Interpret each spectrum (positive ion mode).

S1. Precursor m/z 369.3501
(95.0851 44) "C7H11+"
(109.1009 57) "C8H13+"
(135.1166 97) "C10H15+"
(147.1166 116) "C11H15+"
(149.1322 62) "C11H17+"
(161.1322 128) "C12H17+"
(175.1478 65) "C13H19+"
(203.1791 44) "C15H23+"
(215.1790 49) "C16H23+"
(233.2262 44) "C17H29+"
(243.2102 51) "C18H27+"
(257.2260 49) "C19H29+"
(259.2416 51) "C19H31+"
(369.3506 1000) "C27H45+ precursor"
Assignment: Composition C27H45+; not identified further. Likely class: Steroids and steroid derivatives. (p = 1.00). Observed at 30.5 min.

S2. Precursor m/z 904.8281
(95.0851 141) "C7H11+"
(97.1007 77) "C7H13+"
(109.1009 111) "C8H13+"
(121.1009 63) "C9H13+"
(123.1167 55) "C9H15+"
(135.1167 71) "C10H15+"
(247.2418 51) "C18H31+"
(265.2522 160) "C18H33O+"
(267.2678 65) "C18H35O+"
(577.5189 46) "C37H69O4+"
(603.5343 848) "C39H71O4+"
(605.5492 1000) "C39H73O4+"
(607.5657 210) "C39H75O4+"
(631.5651 97) "C41H75O4+"
Assignment: triacylglycerol; TG 54:2; C57H106O6; [M+NH4]+. Observed at 28.4 min.

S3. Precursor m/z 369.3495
(95.0851 45) "C7H11+"
(109.1009 61) "C8H13+"
(135.1167 102) "C10H15+"
(147.1166 127) "C11H15+"
(149.1322 59) "C11H17+"
(161.1322 146) "C12H17+"
(175.1478 69) "C13H19+"
(189.1636 49) "C14H21+"
(215.1790 49) "C16H23+"
(243.2104 64) "C18H27+"
(257.2259 47) "C19H29+"
(259.2415 55) "C19H31+"
(287.2728 42) "C21H35+"
(369.3508 1000) "C27H45+ precursor"
Assignment: Composition C27H45+; not identified further. Likely class: Steroids and steroid derivatives. (p = 1.00). Observed at 28.7 min.

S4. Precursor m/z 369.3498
(95.0851 45) "C7H11+"
(109.1009 59) "C8H13+"
(135.1167 102) "C10H15+"
(147.1166 127) "C11H15+"
(149.1322 67) "C11H17+"
(161.1322 142) "C12H17+"
(175.1478 68) "C13H19+"
(203.1792 43) "C15H23+"
(215.1792 54) "C16H23+"
(243.2104 55) "C18H27+"
(257.2261 50) "C19H29+"
(259.2416 54) "C19H31+"
(287.2726 43) "C21H35+"
(369.3508 1000) "C27H45+ precursor"
Assignment: Composition C27H45+; not identified further. Likely class: Steroids and steroid derivatives. (p = 1.00). Observed at 28.9 min.

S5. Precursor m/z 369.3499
(95.0852 47) "C7H11+"
(109.1010 60) "C8H13+"
(135.1168 104) "C10H15+"
(147.1168 125) "C11H15+"
(149.1324 64) "C11H17+"
(161.1323 137) "C12H17+"
(175.1480 69) "C13H19+"
(189.1638 47) "C14H21+"
(215.1792 47) "C16H23+"
(243.2106 53) "C18H27+"
(257.2263 48) "C19H29+"
(259.2419 49) "C19H31+"
(287.2732 45) "C21H35+"
(369.3511 1000) "C27H45+ precursor"
Assignment: Composition C27H45+; not identified further. Likely class: Steroids and steroid derivatives. (p = 1.00). Observed at 29.6 min.

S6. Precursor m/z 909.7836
(95.0852 13) "C7H11+"
(265.2524 21) "C18H33O+"
(599.5009 10)
(603.5349 95) "C39H71O4+"
(604.5370 28)
(605.5499 157) "C39H73O4+"
(606.5534 44)
(625.5167 115) "C39H70NaO4+"
(626.5195 33)
(627.5322 168)
(628.5359 45)
(631.5649 13)
(653.5482 14) "C41H74NaO4+"
(909.7876 1000) "C57H106NaO6+ precursor"
Assignment: C57H106NaO6+; most likely C57H106O6 as [M+Na]+. No structure assigned. Likely class: Glycerolipids. (p = 0.96). Observed at 28.3 min.

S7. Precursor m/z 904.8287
(95.0852 173) "C7H11+"
(97.1008 81) "C7H13+"
(109.1010 125) "C8H13+"
(121.1009 92) "C9H13+"
(123.1167 76) "C9H15+"
(135.1169 68) "C10H15+"
(247.2420 57) "C18H31+"
(265.2523 164) "C18H33O+"
(267.2683 57) "C18H35O+"
(577.5188 81) "C37H69O4+"
(603.5344 817) "C39H71O4+"
(605.5491 1000) "C39H73O4+"
(607.5654 229) "C39H75O4+"
(631.5653 110) "C41H75O4+"
Assignment: triacylglycerol; TG 54:2; C57H106O6; [M+NH4]+. Sum composition; the individual chains are not resolved. Observed at 28.6 min.

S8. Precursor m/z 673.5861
(95.0854 38)
(109.1012 47) "C8H13+"
(121.1012 34)
(135.1167 56) "C10H15+"
(147.1166 72) "C11H15+"
(149.1322 51) "C11H17+"
(161.1321 89) "C12H17+"
(175.1477 51) "C13H19+"
(243.2111 32)
(303.2286 56) "C18H32NaO2+"
(304.2330 44)
(305.2445 1000) "C18H34NaO2+"
(369.3507 301) "C27H45+"
(673.5878 875) "C45H78NaO2+ precursor"
Assignment: C45H78NaO2+; most likely C45H78O2 as [M+Na]+. No structure assigned. Likely class: Steroids and steroid derivatives. (p = 0.96). Observed at 28.8 min.

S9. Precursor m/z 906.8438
(95.0851 253) "C7H11+"
(97.1007 131) "C7H13+"
(109.1008 178) "C8H13+"
(123.1166 106) "C9H15+"
(265.2520 142) "C18H33O+"
(267.2678 118) "C18H35O+"
(577.5185 104) "C37H69O4+"
(578.5225 95)
(605.5490 992) "C39H73O4+"
(606.5529 1000)
(607.5651 587) "C39H75O4+"
(608.5683 560)
(633.5801 144) "C41H77O4+"
(634.5844 176)
Assignment: triacylglycerol; TG 54:1; C57H108O6; [M+NH4]+. Observed at 28.7 min.

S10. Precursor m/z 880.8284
(95.0852 131) "C7H11+"
(97.1009 53) "C7H13+"
(109.1010 96) "C8H13+"
(111.1164 33)
(123.1167 63) "C9H15+"
(137.1324 37)
(239.2367 71) "C16H31O+"
(267.2681 73) "C18H35O+"
(551.5030 49) "C35H67O4+"
(577.5193 44)
(579.5343 1000) "C37H71O4+"
(599.5017 43)
(601.5189 27)
(607.5659 591) "C39H75O4+"
Assignment: triacylglycerol; TG 52:0; C55H106O6; [M+NH4]+. Observed at 28.8 min.

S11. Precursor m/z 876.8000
(95.0851 102) "C7H11+"
(109.1008 94) "C8H13+"
(121.1008 62) "C9H13+"
(135.1166 66) "C10H15+"
(239.2366 57) "C16H31O+"
(247.2417 46) "C18H31+"
(265.2521 155) "C18H33O+"
(575.5027 88) "C37H67O4+"
(576.5082 47)
(577.5175 1000) "C37H69O4+"
(578.5233 53)
(579.5291 117)
(602.5209 52)
(603.5330 638) "C39H71O4+"
Assignment: Level 3: TG 52:2 | C55H102O6 | [M+NH4]+. Sum composition; the individual chains are not resolved. Observed at 29.5 min.

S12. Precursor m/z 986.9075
(95.0851 200) "C7H11+"
(97.1008 97) "C7H13+"
(109.1009 132) "C8H13+"
(121.1007 75) "C9H13+"
(123.1168 96) "C9H15+"
(135.1166 90) "C10H15+"
(137.1322 63) "C10H17+"
(149.1325 55) "C11H17+"
(263.2360 128) "C18H31O+"
(265.2520 103) "C18H33O+"
(601.5176 886) "C39H69O4+"
(687.6273 897) "C45H83O4+"
(689.6425 1000) "C45H85O4+"
(734.4820 88)
Assignment: Lipid: TG 60:3 (C63H116O6, [M+NH4]+). Sum composition; the individual chains are not resolved. Observed at 29.3 min.

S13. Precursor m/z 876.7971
(95.0851 121) "C7H11+"
(97.1007 55) "C7H13+"
(109.1009 102) "C8H13+"
(121.1009 59) "C9H13+"
(123.1166 51) "C9H15+"
(135.1166 52) "C10H15+"
(239.2366 58) "C16H31O+"
(247.2416 56) "C18H31+"
(265.2523 162) "C18H33O+"
(575.5039 80) "C37H67O4+"
(577.5179 1000) "C37H69O4+"
(578.5240 50)
(579.5295 125)
(603.5334 616) "C39H71O4+"
Assignment: Level 3: TG 52:2 | C55H102O6 | [M+NH4]+. Observed at 29.9 min.

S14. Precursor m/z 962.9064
(95.0851 198) "C7H11+"
(97.1008 110) "C7H13+"
(109.1009 164) "C8H13+"
(111.1165 68) "C8H15+"
(123.1167 101) "C9H15+"
(135.1166 72) "C10H15+"
(137.1324 61) "C10H17+"
(239.2366 76) "C16H31O+"
(265.2523 186) "C18H33O+"
(577.5184 954) "C37H69O4+"
(605.5489 196) "C39H73O4+"
(661.6113 217) "C43H81O4+"
(663.6271 1000) "C43H83O4+"
(689.6431 978) "C45H85O4+"
Assignment: triacylglycerol; TG 58:1; C61H116O6; [M+NH4]+. Observed at 29.7 min.

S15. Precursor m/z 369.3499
(95.0852 46) "C7H11+"
(109.1010 59) "C8H13+"
(135.1168 102) "C10H15+"
(147.1167 122) "C11H15+"
(149.1323 60) "C11H17+"
(161.1323 137) "C12H17+"
(175.1479 65) "C13H19+"
(189.1638 52) "C14H21+"
(215.1791 56) "C16H23+"
(233.2263 44) "C17H29+"
(243.2105 58) "C18H27+"
(257.2262 51) "C19H29+"
(259.2419 51) "C19H31+"
(369.3511 1000) "C27H45+ precursor"
Assignment: Composition C27H45+; not identified further. Likely class: Steroids and steroid derivatives. (p = 1.00). Observed at 30.0 min.

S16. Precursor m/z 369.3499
(95.0851 45) "C7H11+"
(109.1009 56) "C8H13+"
(135.1166 104) "C10H15+"
(147.1166 119) "C11H15+"
(149.1322 59) "C11H17+"
(161.1322 137) "C12H17+"
(175.1478 65) "C13H19+"
(189.1636 44) "C14H21+"
(215.1790 48) "C16H23+"
(243.2103 58) "C18H27+"
(257.2260 52) "C19H29+"
(259.2415 60) "C19H31+"
(287.2727 42) "C21H35+"
(369.3507 1000) "C27H45+ precursor"
Assignment: Composition C27H45+; not identified further. Likely class: Steroids and steroid derivatives. (p = 1.00). Observed at 30.2 min.

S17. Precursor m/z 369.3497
(95.0852 52) "C7H11+"
(109.1009 54) "C8H13+"
(135.1167 99) "C10H15+"
(147.1167 119) "C11H15+"
(149.1323 65) "C11H17+"
(161.1323 143) "C12H17+"
(175.1479 70) "C13H19+"
(189.1637 46) "C14H21+"
(215.1792 51) "C16H23+"
(233.2263 41) "C17H29+"
(243.2103 54) "C18H27+"
(257.2261 44) "C19H29+"
(259.2417 52) "C19H31+"
(369.3510 1000) "C27H45+ precursor"
Assignment: Composition C27H45+; not identified further. Likely class: Steroids and steroid derivatives. (p = 1.00). Observed at 29.4 min.

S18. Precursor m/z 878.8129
(95.0852 159) "C7H11+"
(97.1008 92) "C7H13+"
(109.1010 130) "C8H13+"
(111.1165 54) "C8H15+"
(121.1011 46) "C9H13+"
(123.1166 84) "C9H15+"
(135.1169 57) "C10H15+"
(137.1323 47) "C10H17+"
(239.2367 96) "C16H31O+"
(265.2523 154) "C18H33O+"
(267.2680 72) "C18H35O+"
(577.5187 922) "C37H69O4+"
(579.5342 975) "C37H71O4+"
(605.5494 1000) "C39H73O4+"
Assignment: Level 3: TG 52:1 | C55H104O6 | [M+NH4]+. Sum composition; the individual chains are not resolved. Observed at 28.4 min.

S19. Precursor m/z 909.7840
(95.0852 9) "C7H11+"
(109.1011 8) "C8H13+"
(265.2520 9) "C18H33O+"
(597.4838 9) "C37H66NaO4+"
(603.5344 107) "C39H71O4+"
(605.5495 75)
(607.5652 34)
(625.5163 126) "C39H70NaO4+"
(626.5198 7)
(627.5318 86)
(629.5460 34) "C39H74NaO4+"
(631.5637 13)
(653.5483 16) "C41H74NaO4+"
(909.7866 1000) "C57H106NaO6+ precursor"
Assignment: C57H106NaO6+; most likely C57H106O6 as [M+Na]+. No structure assigned. Likely class: Glycerolipids. (p = 0.99). Observed at 28.5 min.

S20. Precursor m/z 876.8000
(575.5043 91) "C37H67O4+"
(576.5800 68)
(577.5189 1000) "C37H69O4+"
(578.4785 47) "C35H64NO5+"
(579.5278 143)
(597.4127 39)
(601.4700 23)
(602.5578 74)
(603.5186 692) "C38H69NO4+•"
(621.5488 24)
(859.6924 188)
Assignment: Composition C55H106NO6+; not identified further. Likely class: Glycerolipids. (p = 0.97). Observed at 29.0 min.

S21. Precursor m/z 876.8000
(95.0851 114) "C7H11+"
(97.1007 61) "C7H13+"
(109.1009 92) "C8H13+"
(121.1008 59) "C9H13+"
(123.1166 55) "C9H15+"
(135.1167 59) "C10H15+"
(239.2363 57) "C16H31O+"
(265.2522 160) "C18H33O+"
(575.5029 95) "C37H67O4+"
(576.5065 50)
(577.5175 1000) "C37H69O4+"
(578.5225 56)
(579.5289 138)
(603.5329 600) "C39H71O4+"
Assignment: [M+NH4]+ of TG 52:2, C55H102O6 (rule-based lipid annotation). Observed at 29.2 min.

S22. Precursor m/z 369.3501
(95.0852 43) "C7H11+"
(109.1010 58) "C8H13+"
(135.1168 98) "C10H15+"
(147.1169 127) "C11H15+"
(149.1324 58) "C11H17+"
(161.1324 142) "C12H17+"
(175.1480 70) "C13H19+"
(189.1638 44) "C14H21+"
(215.1792 52) "C16H23+"
(233.2264 45) "C17H29+"
(243.2105 58) "C18H27+"
(257.2262 48) "C19H29+"
(259.2421 49) "C19H31+"
(369.3513 1000) "C27H45+ precursor"
Assignment: Composition C27H45+; not identified further. Likely class: Steroids and steroid derivatives. (p = 1.00). Observed at 29.9 min.

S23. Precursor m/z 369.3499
(95.0851 43) "C7H11+"
(109.1009 60) "C8H13+"
(135.1167 106) "C10H15+"
(147.1167 124) "C11H15+"
(149.1322 60) "C11H17+"
(161.1322 137) "C12H17+"
(175.1478 68) "C13H19+"
(189.1636 48) "C14H21+"
(215.1790 48) "C16H23+"
(233.2260 42) "C17H29+"
(243.2104 60) "C18H27+"
(257.2261 45) "C19H29+"
(259.2417 54) "C19H31+"
(369.3508 1000) "C27H45+ precursor"
Assignment: Composition C27H45+; not identified further. Likely class: Steroids and steroid derivatives. (p = 1.00). Observed at 28.5 min.

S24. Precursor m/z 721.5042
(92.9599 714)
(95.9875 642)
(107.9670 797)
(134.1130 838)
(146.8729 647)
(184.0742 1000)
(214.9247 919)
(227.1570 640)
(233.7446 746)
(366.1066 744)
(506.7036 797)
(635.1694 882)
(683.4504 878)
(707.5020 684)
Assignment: Unassigned. Observed at 30.1 min.

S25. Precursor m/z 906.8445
(95.0850 120) "C7H11+"
(97.1007 73) "C7H13+"
(109.1009 102) "C8H13+"
(111.1165 50) "C8H15+"
(121.1010 40) "C9H13+"
(123.1166 60) "C9H15+"
(135.1166 48) "C10H15+"
(265.2520 97) "C18H33O+"
(267.2679 81) "C18H35O+"
(341.3043 42) "C21H41O3+"
(577.5189 118) "C37H69O4+"
(605.5490 1000) "C39H73O4+"
(607.5652 607) "C39H75O4+"
(633.5801 142) "C41H77O4+"
Assignment: Lipid: TG 54:1 (C57H108O6, [M+NH4]+). Sum composition; the individual chains are not resolved. Observed at 28.9 min.

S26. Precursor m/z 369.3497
(109.1009 61) "C8H13+"
(135.1167 97) "C10H15+"
(147.1167 131) "C11H15+"
(149.1322 60) "C11H17+"
(161.1322 137) "C12H17+"
(175.1479 62) "C13H19+"
(189.1636 45) "C14H21+"
(203.1792 47) "C15H23+"
(215.1791 51) "C16H23+"
(233.2262 44) "C17H29+"
(243.2105 58) "C18H27+"
(257.2261 47) "C19H29+"
(259.2416 55) "C19H31+"
(369.3509 1000) "C27H45+ precursor"
Assignment: Composition C27H45+; not identified further. (p = 1.00). Observed at 28.4 min.

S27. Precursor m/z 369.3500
(109.1010 62) "C8H13+"
(135.1168 102) "C10H15+"
(147.1168 124) "C11H15+"
(149.1323 63) "C11H17+"
(161.1323 143) "C12H17+"
(175.1480 67) "C13H19+"
(189.1637 44) "C14H21+"
(203.1794 43) "C15H23+"
(215.1792 52) "C16H23+"
(233.2264 46) "C17H29+"
(243.2105 56) "C18H27+"
(257.2262 48) "C19H29+"
(259.2418 50) "C19H31+"
(369.3510 1000) "C27H45+ precursor"
Assignment: Composition C27H45+; not identified further. Likely class: Steroids and steroid derivatives. (p = 1.00). Observed at 29.2 min.

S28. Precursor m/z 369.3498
(95.0852 45) "C7H11+"
(109.1010 61) "C8H13+"
(135.1168 104) "C10H15+"
(147.1167 124) "C11H15+"
(149.1323 59) "C11H17+"
(161.1323 141) "C12H17+"
(175.1479 72) "C13H19+"
(189.1637 45) "C14H21+"
(203.1792 41) "C15H23+"
(215.1792 52) "C16H23+"
(243.2105 59) "C18H27+"
(257.2261 47) "C19H29+"
(259.2418 50) "C19H31+"
(369.3510 1000) "C27H45+ precursor"
Assignment: Composition C27H45+; not identified further. Likely class: Steroids and steroid derivatives. (p = 1.00). Observed at 29.1 min.

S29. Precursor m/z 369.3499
(95.0852 47) "C7H11+"
(109.1010 57) "C8H13+"
(135.1168 106) "C10H15+"
(147.1168 130) "C11H15+"
(149.1323 64) "C11H17+"
(161.1323 143) "C12H17+"
(175.1479 69) "C13H19+"
(189.1637 51) "C14H21+"
(203.1795 48) "C15H23+"
(215.1793 56) "C16H23+"
(243.2105 59) "C18H27+"
(257.2261 48) "C19H29+"
(259.2419 52) "C19H31+"
(369.3511 1000) "C27H45+ precursor"
Assignment: Composition C27H45+; not identified further. Likely class: Steroids and steroid derivatives. (p = 1.00). Observed at 29.7 min.

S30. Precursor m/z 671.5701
(95.0853 30)
(109.1010 33)
(135.1167 38)
(147.1167 56)
(149.1322 32)
(161.1324 66) "C12H17+"
(175.1478 34)
(243.2108 23)
(303.2289 1000) "C18H32NaO2+"
(369.3509 170) "C27H45+"
(671.5725 857) "C45H76NaO2+ precursor"
Assignment: Level 3: C45H76O2 | [M+Na]+ | CE 18:2 or isomer. (cholesteryl ester). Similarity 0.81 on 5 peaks. Observed at 28.4 min.

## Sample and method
Sample origin: Homo sapiens
MS platform: LTQ Velos ETD
Clinical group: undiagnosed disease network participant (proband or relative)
Material: blood plasma
Method: LC-MS/MS lipidomics positive mode
Dataset: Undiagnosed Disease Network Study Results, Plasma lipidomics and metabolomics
